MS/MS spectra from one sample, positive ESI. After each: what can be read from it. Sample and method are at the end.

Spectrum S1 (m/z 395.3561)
* 95.0866	80 C7H11+
* 97.1023	100 C7H13+
* 99.0816	12 C6H11O+
* 107.0866	10 C8H11+
* 109.1024	67 C8H13+
* 111.1181	69 C8H15+
* 113.0975	21 C7H13O+
* 121.1024	31 C9H13+
* 123.1182	47 C9H15+
* 125.1336	17 C9H17+
* 127.1131	19 C8H15O+
* 135.1183	28 C10H15+
* 137.1339	27 C10H17+
* 139.1132	9 C9H15O+
* 147.1181	13 C11H15+
* 149.1340	18 C11H17+
* 151.1498	14 C11H19+
* 163.1499	11 C12H19+
* 165.1653	9 C12H21+
* 175.1499	11 C13H19+
* 177.1657	10 C13H21+
* 277.2916	25 C20H37+
* 287.2759	16
* 295.3030	26 C20H39O+
* 305.2870	26 C21H37O+
* 323.2987	15 C21H39O2+
* 335.2047	24
* 353.2160	51
-> Composition C25H47O3+; not identified further. (p = 0.97). tR 38.5 min.

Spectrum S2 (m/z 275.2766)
* 93.0710	2 C7H9+
* 95.0867	6 C7H11+
* 97.1023	2 C7H13+
* 107.0868	4 C8H11+
* 109.1024	5 C8H13+
* 111.1182	1 C8H15+
* 121.1026	10 C9H13+
* 123.1182	3 C9H15+
* 135.1184	17 C10H15+
* 137.1340	2 C10H17+
* 149.1342	13 C11H17+
* 151.1499	1 C11H19+
* 163.1500	8 C12H19+
* 165.1657	1 C12H21+
* 177.1658	5 C13H21+
* 179.1814	1 C13H23+
* 191.1816	4 C14H23+
* 193.1973	2 C14H25+
* 205.1973	3 C15H25+
* 207.2132	1
* 219.2132	3 C16H27+
* 233.2292	2 C17H29+
* 275.2765	100 C20H35+ precursor
-> Composition C20H35+; not identified further. Class: Unsaturated hydrocarbons. (p = 1.00). tR 43.3 min.

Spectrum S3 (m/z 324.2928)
* 81.1133	3
* 123.1335	2
* 125.1616	1
* 134.9928	4
* 137.1344	3
* 139.1047	2
* 149.0617	5
* 151.1572	4
* 156.0661	3
* 163.1467	4
* 170.1519	3
* 177.1666	2
* 184.1385	4
* 195.2511	2
* 198.1772	2
* 205.1548	2
* 212.2509	3
* 226.2508	3
* 240.2358	5 C15H30NO+
* 247.1978	54
* 254.2821	4
* 261.3183	2
* 265.2441	82
* 288.3493	1
* 289.3271	7
* 306.2830	100 C20H36NO+
* 307.2953	23
* 324.2904	6 C20H38NO2+ precursor
-> Composition C20H38NO2+; not identified further. (p = 0.96). tR 43.5 min.

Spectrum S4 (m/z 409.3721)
* 95.0867	73 C7H11+
* 97.1023	100 C7H13+
* 99.0816	12 C6H11O+
* 109.1024	68 C8H13+
* 111.1181	68 C8H15+
* 113.0973	15 C7H13O+
* 121.1025	24 C9H13+
* 123.1182	42 C9H15+
* 125.0974	10 C8H13O+
* 125.1338	22 C9H17+
* 127.1131	19 C8H15O+
* 135.1182	25 C10H15+
* 137.1339	25 C10H17+
* 139.1131	14 C9H15O+
* 141.1290	10 C9H17O+
* 147.1185	11 C11H15+
* 149.1343	20 C11H17+
* 151.1497	13 C11H19+
* 153.1292	10 C10H17O+
* 161.1344	10 C12H17+
* 163.1499	15 C12H19+
* 165.1658	11 C12H21+
* 291.3075	17 C21H39+
* 301.2924	18
* 309.3185	30 C21H41O+
* 319.3030	40 C22H39O+
* 337.3135	20 C22H41O2+
* 355.3247	15 C22H43O3+
-> Composition C26H49O3+; not identified further. (p = 0.93). tR 44.1 min.

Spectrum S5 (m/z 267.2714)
* 95.0865	100 C7H11+
* 97.1022	44 C7H13+
* 98.9851	10
* 99.0815	23 C6H11O+
* 107.0871	3
* 109.1023	70 C8H13+
* 111.1179	21 C8H15+
* 113.0976	3
* 123.1181	25 C9H15+
* 125.8646	2
* 137.1334	9 C10H17+
* 179.8737	3
* 207.2190	3
* 211.0540	9
* 213.7511	3
* 222.8400	3
* 236.2089	3
* 267.2744	11
-> Composition C18H35O+; not identified further. (p = 1.00). tR 45.1 min.

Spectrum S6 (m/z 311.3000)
* 95.0866	13 C7H11+
* 97.0661	1
* 97.1022	6 C7H13+
* 98.1060	1
* 100.0770	1
* 103.0765	2 C5H11O2+
* 109.1024	10 C8H13+
* 111.0815	1
* 111.1182	2 C8H15+
* 114.0926	1
* 117.0920	1
* 121.1021	2 C9H13+
* 123.1181	5 C9H15+
* 125.0976	1
* 125.1337	1
* 135.1181	2 C10H15+
* 136.1212	1
* 137.1341	3 C10H17+
* 139.1127	1
* 149.1344	2 C11H17+
* 153.1291	1
* 219.2131	1
* 221.2291	1
* 239.2395	7 C16H31O+
* 257.2502	32 C16H33O2+
* 276.2791	2
* 294.2897	1
* 311.2971	100 C20H39O2+ precursor
-> Composition C20H39O2+; not identified further. (p = 0.98). tR 47.5 min.

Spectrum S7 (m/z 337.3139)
* 93.0709	13 C7H9+
* 95.0866	79 C7H11+
* 97.0659	7 C6H9O+
* 97.1023	57 C7H13+
* 99.0816	6
* 107.0867	18 C8H11+
* 109.1024	61 C8H13+
* 111.0817	10 C7H11O+
* 111.1181	38 C8H15+
* 113.0973	4
* 121.1025	70 C9H13+
* 123.1181	30 C9H15+
* 125.0974	8 C8H13O+
* 125.1338	9 C9H17+
* 135.1182	71 C10H15+
* 137.1337	15 C10H17+
* 139.1132	10 C9H15O+
* 149.1340	41 C11H17+
* 151.1497	16 C11H19+
* 153.1290	9 C10H17O+
* 163.1498	17 C12H19+
* 165.1654	14 C12H21+
* 167.1454	5 C11H19O+
* 177.1658	7 C13H21+
* 191.1815	6 C14H23+
* 247.2446	59 C18H31+
* 265.2555	100 C18H33O+
* 337.3103	60 C22H41O2+ precursor
-> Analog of FA 18:1 ethyl ester; mass difference +26.0157, +C2H2. 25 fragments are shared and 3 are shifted. Formula C22H40O2, [M+H]+. Probably C2H2 more (two carbons and a double bond); the site is not known. Treat the relationship as a lead only. tR 48.4 min.

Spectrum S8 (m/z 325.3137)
* 95.0866	100 C7H11+
* 97.1022	56 C7H13+
* 109.1023	74 C8H13+
* 111.0818	5 C7H11O+
* 111.1180	26 C8H15+
* 115.0972	3
* 121.1027	7 C9H13+
* 122.1071	3
* 123.1180	42 C9H15+
* 125.1339	5 C9H17+
* 135.1189	10 C10H15+
* 137.1338	18 C10H17+
* 149.1344	6 C11H17+
* 151.1500	9 C11H19+
* 167.1456	4
* 183.1134	3
* 221.7417	3
* 227.7524	4
* 235.2457	7 C17H31+
* 253.2541	9 C17H33O+
* 257.2505	14 C16H33O2+
* 267.0274	3
* 269.1558	6
* 271.2661	49 C17H35O2+
* 309.9657	5
* 312.3208	3
-> Composition C21H41O2+; not identified further. (p = 0.94). tR 49.7 min.
Structure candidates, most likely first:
  0.18 cyclobutyl heptadecanoate, CCCCCCCCCCCCCCCCC(=O)OC1CCC1 as [M+H]+
  0.03 CCCCCCCCCCCCCCCCC(=O)OC(C)C(C)O as [M+H-H2O]+
  0.79 none of these

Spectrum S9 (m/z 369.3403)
* 95.0867	20 C7H11+
* 97.1024	10 C7H13+
* 102.1291	1
* 103.0766	3 C5H11O2+
* 109.1025	14 C8H13+
* 111.0819	1
* 111.1182	5 C8H15+
* 117.0926	1 C6H13O2+
* 121.1027	1 C9H13+
* 123.1183	8 C9H15+
* 125.0976	1 C8H13O+
* 125.1339	2 C9H17+
* 135.1185	1 C10H15+
* 137.1340	3 C10H17+
* 139.1133	1 C9H15O+
* 149.1343	1 C11H17+
* 151.1498	1 C11H19+
* 153.1290	1
* 163.1499	1 C12H19+
* 173.1552	1 C10H21O2+
* 187.1715	1
* 201.1873	1 C12H25O2+
* 215.2035	1 C13H27O2+
* 229.2192	1 C14H29O2+
* 277.2920	1 C20H37+
* 295.3035	2 C20H39O+
* 313.3138	11 C20H41O2+
* 369.3407	100 C23H45O3+ precursor
-> Composition C23H45O3+; not identified further. (p = 0.96). tR 53.9 min.

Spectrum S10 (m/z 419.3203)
* 95.0864	17 C7H11+
* 97.0659	7 C6H9O+
* 97.1022	5 C7H13+
* 107.0865	5 C8H11+
* 109.1023	11 C8H13+
* 117.0112	10
* 118.0141	3
* 121.1026	10 C9H13+
* 123.1182	8 C9H15+
* 135.1183	7 C10H15+
* 137.1355	3
* 147.0225	3
* 149.0248	100 C8H5O3+
* 149.1340	6 C11H17+
* 175.1505	3
* 304.8342	2
* 346.4077	2
* 363.1070	3
* 388.9454	2
* 401.3825	7
-> Ion C26H43O4+, likely [M+H]+ of C26H42O4; structure open. Class: Benzene and substituted derivatives. (p = 0.91). tR 54.5 min.
Structure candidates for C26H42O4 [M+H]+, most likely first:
  0.24 Diisononyl phthalate, CC(C)CCCCCCOC(=O)c1ccccc1C(=O)OCCCCCCC(C)C
  0.07 2-(16-methylheptadecoxycarbonyl)benzoic acid, CC(C)CCCCCCCCCCCCCCCOC(=O)c1ccccc1C(=O)O
  0.06 2-octadecoxycarbonylbenzoic acid, CCCCCCCCCCCCCCCCCCOC(=O)c1ccccc1C(=O)O
  0.04 Octyl decyl phthalate, CCCCCCCCCCOC(=O)c1ccccc1C(=O)OCCCCCCCC
  0.03 bis(2,3-dimethylheptan-2-yl) benzene-1,2-dicarboxylate, CCCCC(C)C(C)(C)OC(=O)c1ccccc1C(=O)OC(C)(C)C(C)CCCC
  0.56 none of these

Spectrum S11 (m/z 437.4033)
* 93.0709	13 C7H9+
* 95.0866	95 C7H11+
* 97.1023	64 C7H13+
* 107.0867	14 C8H11+
* 109.1024	100 C8H13+
* 111.0817	13 C7H11O+
* 111.1181	42 C8H15+
* 121.1025	37 C9H13+
* 123.1181	55 C9H15+
* 125.1338	17 C9H17+
* 133.1026	14 C10H13+
* 135.1183	26 C10H15+
* 137.1339	30 C10H17+
* 147.1184	11 C11H15+
* 149.1339	16 C11H17+
* 151.1497	18 C11H19+
* 161.1343	12 C12H17+
* 165.1655	10 C12H21+
* 231.1404	23
* 239.2395	39 C16H31O+
* 319.3394	11 C23H43+
* 329.3238	21
* 337.3501	39 C23H45O+
* 347.3343	20 C24H43O+
* 365.3454	18 C24H45O2+
* 401.3824	17 C28H49O+
* 419.3930	41 C28H51O2+
* 437.4039	12 C28H53O3+ precursor
-> Ion formula probably C28H53O3+. (p = 0.72). tR 54.7 min.

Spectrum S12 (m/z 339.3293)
* 95.0866	59 C7H11+
* 97.1023	37 C7H13+
* 99.1179	2
* 103.0767	2
* 109.1024	43 C8H13+
* 111.1181	22 C8H15+
* 121.1028	2
* 123.1182	26 C9H15+
* 125.0974	2
* 125.1337	4 C9H17+
* 135.1183	2
* 137.1339	15 C10H17+
* 139.1132	3 C9H15O+
* 149.1342	3 C11H17+
* 151.1496	6 C11H19+
* 153.1289	2
* 163.1497	2
* 165.1654	4 C12H21+
* 167.1443	2
* 177.1654	1
* 179.1806	2
* 193.1970	3
* 247.2447	3
* 249.2602	8 C18H33+
* 265.2553	2
* 267.2711	41 C18H35O+
* 285.2820	66 C18H37O2+
* 339.3279	100 C22H43O2+ precursor
-> Composition C22H43O2+; not identified further. (p = 0.98). tR 54.8 min.

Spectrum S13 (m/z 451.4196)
* 95.0866	50 C7H11+
* 97.1023	100 C7H13+
* 109.1024	48 C8H13+
* 111.1181	76 C8H15+
* 121.1026	13 C9H13+
* 123.1182	34 C9H15+
* 125.0974	9 C8H13O+
* 125.1338	36 C9H17+
* 135.1183	16 C10H15+
* 137.1338	23 C10H17+
* 139.1133	10 C9H15O+
* 139.1497	8 C10H19+
* 149.1340	13 C11H17+
* 151.1497	14 C11H19+
* 153.1290	13 C10H17O+
* 163.1498	10 C12H19+
* 165.1656	9 C12H21+
* 167.1449	10 C11H19O+
* 177.1660	8 C13H21+
* 181.1606	8 C12H21O+
* 195.1764	8 C13H23O+
* 333.3549	23 C24H45+
* 343.3394	28
* 351.3659	51 C24H47O+
* 361.3505	88 C25H45O+
* 379.3612	65 C25H47O2+
* 397.3723	50 C25H49O3+
* 451.4180	39 C29H55O3+ precursor
-> Composition C29H55O3+; not identified further. (p = 0.93). tR 55.2 min.

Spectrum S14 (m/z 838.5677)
* 184.0827	15 C5H14NO6+
* 311.3690	2
* 401.2733	2
* 402.1952	4
* 478.4895	2
* 507.4206	2
* 537.6055	2
* 565.5665	3
* 579.7209	2
* 583.4406	4
* 602.4729	7
* 603.7585	2
* 619.4543	2
* 620.3599	8 C30H55NO10P+
* 643.4074	5 C34H60O9P+
* 644.4250	18
* 653.5635	100
* 654.6226	2
* 697.6615	4
* 778.5293	3
* 779.5959	2
* 780.6902	2
* 782.5999	7
* 783.5458	2
* 801.5499	2
* 803.9133	4
* 820.6631	9
* 821.7566	4
-> [M+H]+ of PS 40:5, C46H80NO10P (rule-based lipid annotation). Only the total of carbons and double bonds is known. tR 56.5 min.

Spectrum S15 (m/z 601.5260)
* 91.0553	15 C7H7+
* 93.0710	51 C7H9+
* 95.0866	100 C7H11+
* 97.1023	23 C7H13+
* 105.0711	14 C8H9+
* 107.0867	40 C8H11+
* 109.1024	61 C8H13+
* 111.0817	4 C7H11O+
* 111.1180	7 C8H15+
* 119.0869	14 C9H11+
* 121.1025	46 C9H13+
* 123.1182	27 C9H15+
* 131.0869	7 C10H11+
* 133.1026	13 C10H13+
* 135.1183	26 C10H15+
* 137.1339	10 C10H17+
* 145.1022	5 C11H13+
* 147.1185	9 C11H15+
* 149.1338	11 C11H17+
* 151.1496	6 C11H19+
* 161.1342	8 C12H17+
* 163.1501	19 C12H19+
* 175.1499	7 C13H19+
* 177.1661	6 C13H21+
* 265.2552	4 C18H33O+
* 318.2438	17
* 319.2464	5
* 601.5229	24 C39H69O4+ precursor
-> Ion C39H69O4+, likely [M+H-H2O]+ of C39H70O5; structure open. (p = 0.96). tR 58.8 min.

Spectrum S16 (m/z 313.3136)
* 95.0866	15 C7H11+
* 97.0659	8 C6H9O+
* 97.1023	18 C7H13+
* 101.0608	9 C5H9O2+
* 103.0765	38 C5H11O2+
* 107.0866	6 C8H11+
* 109.1023	10 C8H13+
* 111.0817	8 C7H11O+
* 111.1180	7 C8H15+
* 117.0923	17 C6H13O2+
* 121.1024	10 C9H13+
* 125.0973	10 C8H13O+
* 131.1079	8 C7H15O2+
* 135.1182	12 C10H15+
* 139.1132	13 C9H15O+
* 145.1239	6 C8H17O2+
* 149.1340	11 C11H17+
* 153.1290	9 C10H17O+
* 159.1397	8 C9H19O2+
* 163.1498	9 C12H19+
* 173.1552	7 C10H21O2+
* 187.1714	10 C11H23O2+
* 201.1868	10 C12H25O2+
* 215.2030	8 C13H27O2+
* 229.2187	9 C14H29O2+
* 243.2346	8 C15H31O2+
* 257.2501	7 C16H33O2+
* 313.3129	100 C20H41O2+ precursor
-> Composition C20H41O2+; not identified further. Class: Fatty Acyls. (p = 1.00). tR 59.7 min.

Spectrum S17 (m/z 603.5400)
* 93.0709	2 C7H9+
* 95.0866	13 C7H11+
* 97.1023	7 C7H13+
* 107.0867	2 C8H11+
* 109.1024	10 C8H13+
* 111.1181	4 C8H15+
* 113.0973	1 C7H13O+
* 121.1025	6 C9H13+
* 123.1182	6 C9H15+
* 125.1340	1 C9H17+
* 133.1027	1 C10H13+
* 135.1183	6 C10H15+
* 137.1339	3 C10H17+
* 147.1185	1 C11H15+
* 149.1341	4 C11H17+
* 151.1497	2 C11H19+
* 153.1289	1 C10H17O+
* 161.1341	1 C12H17+
* 163.1499	2 C12H19+
* 165.1654	2 C12H21+
* 175.1502	1 C13H19+
* 177.1656	1 C13H21+
* 245.2290	1 C18H29+
* 247.2447	4 C18H31+
* 263.2396	3 C18H31O+
* 265.2555	15 C18H33O+
* 267.2710	2 C18H35O+
* 603.5414	100 C39H71O4+ precursor
-> Ion C39H71O4+, likely [M+H-H2O]+ of C39H72O5; structure open. (p = 0.96). tR 60.6 min.

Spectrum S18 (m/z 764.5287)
* 91.0552	5 C7H7+
* 93.0709	4 C7H9+
* 95.0866	9 C7H11+
* 97.1023	2
* 105.0710	4
* 107.0867	4
* 109.1023	6 C8H13+
* 117.0711	4
* 119.0868	5 C9H11+
* 121.1024	5 C9H13+
* 123.1182	3
* 131.0868	5 C10H11+
* 133.1024	3
* 135.1182	4
* 145.1028	3
* 147.1181	2
* 159.1183	2
* 184.0753	100 C5H15NO4P+
* 185.0789	6
* 186.0792	3
* 201.1658	3
* 265.2554	5 C18H33O+
* 307.2671	2
* 328.2661	3
* 337.2772	8 C21H37O3+
* 339.2929	27 C21H39O3+
* 393.3046	2
* 623.5102	56 C41H67O4+
-> Composition C43H75NO8P+; not identified further. Class: Glycerophospholipids. (p = 0.99). tR 61.6 min.

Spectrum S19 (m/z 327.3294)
* 95.0866	16 C7H11+
* 97.0659	8 C6H9O+
* 97.1023	19 C7H13+
* 101.0608	9 C5H9O2+
* 103.0765	39 C5H11O2+
* 107.0867	7 C8H11+
* 109.1024	11 C8H13+
* 111.0817	8 C7H11O+
* 111.1180	7 C8H15+
* 117.0923	16 C6H13O2+
* 121.1025	12 C9H13+
* 125.0974	12 C8H13O+
* 131.1079	9 C7H15O2+
* 135.1183	13 C10H15+
* 139.1131	15 C9H15O+
* 145.1237	7 C8H17O2+
* 149.1339	13 C11H17+
* 153.1290	11 C10H17O+
* 163.1499	7 C12H19+
* 173.1553	7 C10H21O2+
* 177.1654	7 C13H21+
* 187.1710	8 C11H23O2+
* 201.1868	11 C12H25O2+
* 215.2029	9 C13H27O2+
* 229.2188	9 C14H29O2+
* 243.2342	9 C15H31O2+
* 257.2498	8 C16H33O2+
* 327.3291	100 C21H43O2+ precursor
-> Composition C21H43O2+; not identified further. Class: Fatty Acyls. (p = 1.00). tR 61.6 min.

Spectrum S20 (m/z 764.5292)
* 91.0553	3
* 93.0709	4
* 95.0866	5 C7H11+
* 105.0711	3
* 107.0867	2
* 109.1023	4 C8H13+
* 117.0711	3
* 119.0869	4
* 121.1026	2
* 123.1180	2
* 125.0011	2
* 131.0868	4 C10H11+
* 133.1027	2
* 145.1024	3
* 159.1184	2
* 169.1031	1
* 173.1346	1
* 184.0753	100 C5H15NO4P+
* 185.0791	4
* 186.0796	3
* 201.1657	2
* 239.2394	4 C16H31O+
* 282.2823	1
* 313.2768	4 C19H37O3+
* 354.2825	4
* 385.2770	3
* 387.2924	1
* 623.5103	62 C41H67O4+
-> Composition C43H75NO8P+; not identified further. (p = 0.95). tR 62.6 min.

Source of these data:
Organism: Mus musculus
MS platform: LTQ Orbitrap Velos
Preparation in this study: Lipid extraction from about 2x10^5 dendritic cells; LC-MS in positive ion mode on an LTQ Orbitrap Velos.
Material: dendritic cells
Treatment: West Nile virus wild type (WNV-NY)
Time: 12 h
Method: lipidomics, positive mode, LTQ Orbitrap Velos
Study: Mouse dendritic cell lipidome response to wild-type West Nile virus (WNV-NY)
Keywords: omics, proteomics, West Nile virus
Repository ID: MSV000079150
